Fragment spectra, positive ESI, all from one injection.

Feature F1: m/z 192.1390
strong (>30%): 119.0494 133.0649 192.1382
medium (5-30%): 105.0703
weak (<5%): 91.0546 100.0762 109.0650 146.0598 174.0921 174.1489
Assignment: Composition C12H18NO+; not identified further. Class: Benzene and substituted derivatives. It comes off at 41 s.
Assigned peaks: m/z 91.0546 C7H7+ (loss of C5H11NO); m/z 100.0762 C5H10NO+ (loss of C7H8); m/z 105.0703 C8H9+ (loss of C4H9NO); m/z 109.0650 C7H9O+ (loss of C5H9N); m/z 119.0494 C8H7O+ (loss of C4H11N); m/z 133.0649 C9H9O+ (loss of C3H9N); m/z 192.1382 precursor

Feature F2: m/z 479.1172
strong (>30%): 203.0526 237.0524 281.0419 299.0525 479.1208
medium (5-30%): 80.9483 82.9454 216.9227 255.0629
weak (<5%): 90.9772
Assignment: Ion C20H24NaO12+, likely [M+Na]+ of C20H24O12; structure open. Class: Prenol lipids. It comes off at 46 s.
Ranked candidates for C20H24O12 [M+Na]+: 15-Demethylplumieride, CC(O)C1=CC2(C=CC3C(C(=O)O)=COC(OC4OC(CO)C(O)C(O)C4O)C32)OC1=O: 0.61; not listed: 0.39
Assigned peaks: m/z 203.0526 C6H12NaO6+; m/z 237.0524 C13H10NaO3+; m/z 255.0629 C13H12NaO4+; m/z 281.0419 C14H10NaO5+ (loss of C6H14O7); m/z 299.0525 C14H12NaO6+ (loss of C6H12O6); m/z 479.1208 precursor

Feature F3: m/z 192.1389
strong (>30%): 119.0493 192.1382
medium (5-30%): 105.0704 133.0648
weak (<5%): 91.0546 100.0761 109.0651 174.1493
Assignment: Putatively DEET (C12H17NO, [M+H]+): CCN(CC)C(=O)c1cccc(C)c1. Compound class: Benzenoids > Benzene and substituted derivatives. It comes off at 47 s.
Assigned peaks: m/z 91.0546 C7H7+ (*c1cccc(C)c1); m/z 100.0761 C5H10NO+ (*C(=O)N(CC)CC); m/z 105.0704 C8H9+ (loss of C4H9NO); m/z 109.0651 C7H9O+ (loss of C5H9N); m/z 119.0493 C8H7O+ (*C(=O)c1cccc(C)c1); m/z 133.0648 C9H9O+ (loss of C3H9N); m/z 192.1382 precursor

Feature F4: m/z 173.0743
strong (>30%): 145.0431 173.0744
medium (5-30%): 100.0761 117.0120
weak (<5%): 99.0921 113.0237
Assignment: Composition C7H13N2OS+; not identified further. It comes off at 108 s.
Assigned peaks: m/z 100.0761 C5H10NO+ (loss of C2H3NS); m/z 117.0120 C3H5N2OS+ (loss of C4H8); m/z 145.0431 C5H9N2OS+ (loss of C2H4); m/z 173.0744 precursor

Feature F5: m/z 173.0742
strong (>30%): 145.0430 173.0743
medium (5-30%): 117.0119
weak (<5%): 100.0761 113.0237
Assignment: Ion C7H13N2OS+, likely [M+H]+ of C7H12N2OS; structure open. It comes off at 113 s.
Assigned peaks: m/z 100.0761 C5H10NO+ (loss of C2H3NS); m/z 117.0119 C3H5N2OS+ (loss of C4H8); m/z 145.0430 C5H9N2OS+ (loss of C2H4); m/z 173.0743 precursor

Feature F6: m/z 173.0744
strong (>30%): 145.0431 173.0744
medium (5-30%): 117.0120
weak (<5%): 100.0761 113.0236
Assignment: Ion C7H13N2OS+, likely [M+H]+ of C7H12N2OS; structure open. It comes off at 119 s.
Assigned peaks: m/z 100.0761 C5H10NO+ (loss of C2H3NS); m/z 117.0120 C3H5N2OS+ (loss of C4H8); m/z 145.0431 C5H9N2OS+ (loss of C2H4); m/z 173.0744 precursor

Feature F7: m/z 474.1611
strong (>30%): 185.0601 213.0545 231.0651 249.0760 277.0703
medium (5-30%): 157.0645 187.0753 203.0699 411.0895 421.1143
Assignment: Ion C20H28NO12+, likely [M+NH4]+ of C20H24O12; structure open. It comes off at 123 s.
Ranked candidates for C20H24O12 [M+NH4]+: 15-Demethylplumieride, CC(O)C1=CC2(C=CC3C(C(=O)O)=COC(OC4OC(CO)C(O)C(O)C4O)C32)OC1=O: 0.45; not listed: 0.55
Assigned peaks: m/z 157.0645 C11H9O+; m/z 185.0601 C12H9O2+; m/z 187.0753 C12H11O2+; m/z 203.0699 C12H11O3+; m/z 213.0545 C13H9O3+; m/z 231.0651 C13H11O4+; m/z 249.0760 C13H13O5+; m/z 421.1143 C20H21O10+ (loss of 2 H2O + NH3)

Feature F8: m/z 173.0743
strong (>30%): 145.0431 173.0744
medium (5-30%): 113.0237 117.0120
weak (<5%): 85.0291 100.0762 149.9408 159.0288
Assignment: Ion C7H13N2OS+, likely [M+H]+ of C7H12N2OS; structure open. It comes off at 124 s.
Assigned peaks: m/z 100.0762 C5H10NO+ (loss of C2H3NS); m/z 117.0120 C3H5N2OS+ (loss of C4H8); m/z 145.0431 C5H9N2OS+ (loss of C2H4); m/z 173.0744 precursor

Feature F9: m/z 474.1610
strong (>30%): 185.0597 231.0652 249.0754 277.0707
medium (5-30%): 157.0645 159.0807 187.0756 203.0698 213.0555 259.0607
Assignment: Ion C20H28NO12+, likely [M+NH4]+ of C20H24O12; structure open. It comes off at 128 s.
Ranked candidates for C20H24O12 [M+NH4]+: 15-Demethylplumieride, CC(O)C1=CC2(C=CC3C(C(=O)O)=COC(OC4OC(CO)C(O)C(O)C4O)C32)OC1=O: 0.45; not listed: 0.55
Assigned peaks: m/z 157.0645 C11H9O+; m/z 159.0807 C11H11O+; m/z 185.0597 C12H9O2+; m/z 187.0756 C12H11O2+; m/z 213.0555 C13H9O3+; m/z 231.0652 C13H11O4+; m/z 259.0607 C14H11O5+; m/z 277.0707 C14H13O6+ (loss of C6H15NO6)

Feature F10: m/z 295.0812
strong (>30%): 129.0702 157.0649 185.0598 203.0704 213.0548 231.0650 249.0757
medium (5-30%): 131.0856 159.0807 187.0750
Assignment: Ion C14H15O7+, likely [M+H]+ of C14H14O7; structure open. It comes off at 132 s.
Assigned peaks: m/z 129.0702 C10H9+ (loss of C4H6O7); m/z 131.0856 C10H11+ (loss of C4H4O7); m/z 157.0649 C11H9O+ (loss of C3H6O6); m/z 159.0807 C11H11O+ (loss of C3H4O6); m/z 185.0598 C12H9O2+ (loss of C2H6O5); m/z 187.0750 C12H11O2+ (loss of C2H4O5); m/z 203.0704 C12H11O3+ (loss of C2H4O4); m/z 213.0548 C13H9O3+ (loss of CH6O4); m/z 231.0650 C13H11O4+ (loss of CH2O2 + H2O); m/z 249.0757 C13H13O5+ (loss of CH2O2)

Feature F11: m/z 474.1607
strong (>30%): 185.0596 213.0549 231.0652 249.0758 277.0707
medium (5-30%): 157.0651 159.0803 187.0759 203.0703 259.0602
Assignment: Ion C20H28NO12+, likely [M+NH4]+ of C20H24O12; structure open. It comes off at 133 s.
Ranked candidates for C20H24O12 [M+NH4]+: 15-Demethylplumieride, CC(O)C1=CC2(C=CC3C(C(=O)O)=COC(OC4OC(CO)C(O)C(O)C4O)C32)OC1=O: 0.45; not listed: 0.55
Assigned peaks: m/z 157.0651 C11H9O+; m/z 159.0803 C11H11O+; m/z 185.0596 C12H9O2+; m/z 187.0759 C12H11O2+; m/z 203.0703 C12H11O3+; m/z 213.0549 C13H9O3+; m/z 231.0652 C13H11O4+; m/z 249.0758 C13H13O5+; m/z 259.0602 C14H11O5+; m/z 277.0707 C14H13O6+ (loss of C6H15NO6)

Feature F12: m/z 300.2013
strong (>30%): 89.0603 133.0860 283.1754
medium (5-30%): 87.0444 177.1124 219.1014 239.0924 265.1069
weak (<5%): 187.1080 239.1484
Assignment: Best structure, with high confidence: Hexaethylene glycol, OCCOCCOCCOCCOCCOCCO (C12H26O7, [M+NH4]+). Class: Organooxygen compounds. It comes off at 134 s.
Ranked candidates for C12H26O7 [M+NH4]+: Hexaethylene glycol, OCCOCCOCCOCCOCCOCCO: 0.93; not listed: 0.07
Assigned peaks: m/z 87.0444 C4H7O2+; m/z 89.0603 C4H9O2+ (*CCOCCO); m/z 133.0860 C6H13O3+ (*CCOCCOCCO); m/z 283.1754 C12H27O7+ (loss of NH3)

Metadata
Source given for the study: environmental samples
Instrument: Q Exactive
Preparation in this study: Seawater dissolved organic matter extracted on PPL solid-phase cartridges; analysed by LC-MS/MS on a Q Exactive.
Run details: setting: coastal survey (MBHUI); extract: PPL solid phase extraction; material: seawater dissolved organic matter (PPL extract)
Dataset: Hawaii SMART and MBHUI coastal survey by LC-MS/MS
